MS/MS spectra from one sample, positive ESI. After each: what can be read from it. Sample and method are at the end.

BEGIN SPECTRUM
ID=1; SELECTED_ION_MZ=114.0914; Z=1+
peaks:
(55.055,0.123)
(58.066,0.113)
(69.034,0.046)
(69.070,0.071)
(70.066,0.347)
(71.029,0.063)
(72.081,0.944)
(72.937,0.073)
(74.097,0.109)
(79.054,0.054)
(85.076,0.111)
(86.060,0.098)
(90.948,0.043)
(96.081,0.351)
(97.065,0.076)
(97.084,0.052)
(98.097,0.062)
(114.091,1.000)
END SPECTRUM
The ion is C6H12NO+. Confidence 1.00. Observed at 3.1 min.
Peak formulas, by exact mass: 55.055 C4H7+; 58.066 C3H8N+; 69.034 C4H5O+; 69.070 C5H9+; 70.066 C4H8N+; 72.081 C4H10N+; 79.054 C6H7+; 86.060 C4H8NO+; 96.081 C6H10N+; 97.065 C6H9O+; 114.091 C6H12NO+ precursor

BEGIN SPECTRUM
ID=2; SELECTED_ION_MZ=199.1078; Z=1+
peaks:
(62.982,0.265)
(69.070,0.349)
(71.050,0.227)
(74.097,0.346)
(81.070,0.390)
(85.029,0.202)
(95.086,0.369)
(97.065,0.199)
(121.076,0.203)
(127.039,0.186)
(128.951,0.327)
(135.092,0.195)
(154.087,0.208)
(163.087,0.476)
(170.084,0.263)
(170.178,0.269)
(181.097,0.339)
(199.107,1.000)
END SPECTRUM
The ion is C9H15N2O3+. Confidence 0.98. Observed at 3.1 min.
Peak formulas, by exact mass: 69.070 C5H9+; 71.050 C4H7O+; 74.097 C4H12N+; 81.070 C6H9+; 85.029 C4H5O2+; 95.086 C7H11+; 97.065 C6H9O+; 121.076 C7H9N2+; 127.039 C6H7O3+; 135.092 C8H11N2+; 154.087 C8H12NO2+; 163.087 C9H11N2O+; 181.097 C9H13N2O2+; 199.107 C9H15N2O3+ precursor

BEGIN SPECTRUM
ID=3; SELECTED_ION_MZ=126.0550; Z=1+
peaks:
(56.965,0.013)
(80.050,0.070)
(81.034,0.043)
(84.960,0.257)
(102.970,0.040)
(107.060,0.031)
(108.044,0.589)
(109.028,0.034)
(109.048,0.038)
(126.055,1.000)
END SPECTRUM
C6H8NO2+; most likely C6H7NO2 as [M+H]+. No structure assigned. Class: Phenols. Confidence 0.96. Observed at 3.2 min.
Structure candidates for C6H7NO2 [M+H]+, most likely first: 4-aminobenzene-1,3-diol, Nc1ccc(O)cc1O: 0.11; 4-Aminocatechol, Nc1ccc(O)c(O)c1: 0.11; 3-aminobenzene-1,2-diol, Nc1cccc(O)c1O: 0.07; 2-aminobenzene-1,3-diol, Nc1c(O)cccc1O: 0.05; aminohydroquinone, Nc1cc(O)ccc1O: 0.04; not listed: 0.62
Peak formulas, by exact mass: 80.050 C5H6N+; 81.034 C5H5O+; 108.044 C6H6NO+; 109.028 C6H5O2+; 126.055 C6H8NO2+ precursor

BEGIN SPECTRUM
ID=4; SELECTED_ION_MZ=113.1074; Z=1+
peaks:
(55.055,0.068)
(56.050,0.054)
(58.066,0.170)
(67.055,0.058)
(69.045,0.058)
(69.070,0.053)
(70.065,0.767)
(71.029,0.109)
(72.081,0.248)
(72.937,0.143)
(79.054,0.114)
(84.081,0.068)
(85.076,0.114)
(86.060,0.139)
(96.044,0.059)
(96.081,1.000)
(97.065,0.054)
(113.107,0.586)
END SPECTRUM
The ion is C6H13N2+. Confidence 1.00. Observed at 3.1 min.
Peak formulas, by exact mass: 55.055 C4H7+; 56.050 C3H6N+; 58.066 C3H8N+; 67.055 C5H7+; 69.045 C3H5N2+; 69.070 C5H9+; 70.065 C4H8N+; 72.081 C4H10N+; 84.081 C5H10N+; 85.076 C4H9N2+; 96.081 C6H10N+; 113.107 C6H13N2+ precursor

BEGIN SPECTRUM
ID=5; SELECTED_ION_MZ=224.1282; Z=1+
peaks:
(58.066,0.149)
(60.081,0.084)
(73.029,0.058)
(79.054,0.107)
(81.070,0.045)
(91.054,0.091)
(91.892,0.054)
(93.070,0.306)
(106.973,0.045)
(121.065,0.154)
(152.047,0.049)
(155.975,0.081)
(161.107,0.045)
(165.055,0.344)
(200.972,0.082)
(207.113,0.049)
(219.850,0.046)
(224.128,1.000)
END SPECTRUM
The ion is C12H18NO3+. Confidence 1.00. Observed at 3.1 min.
Peak formulas, by exact mass: 58.066 C3H8N+; 60.081 C3H10N+; 73.029 C3H5O2+; 79.054 C6H7+; 81.070 C6H9+; 91.054 C7H7+; 93.070 C7H9+; 121.065 C8H9O+; 152.047 C8H8O3+•; 165.055 C9H9O3+; 224.128 C12H18NO3+ precursor

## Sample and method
Sample origin: Homo sapiens
Acquired on: Q Exactive
Material: human milk
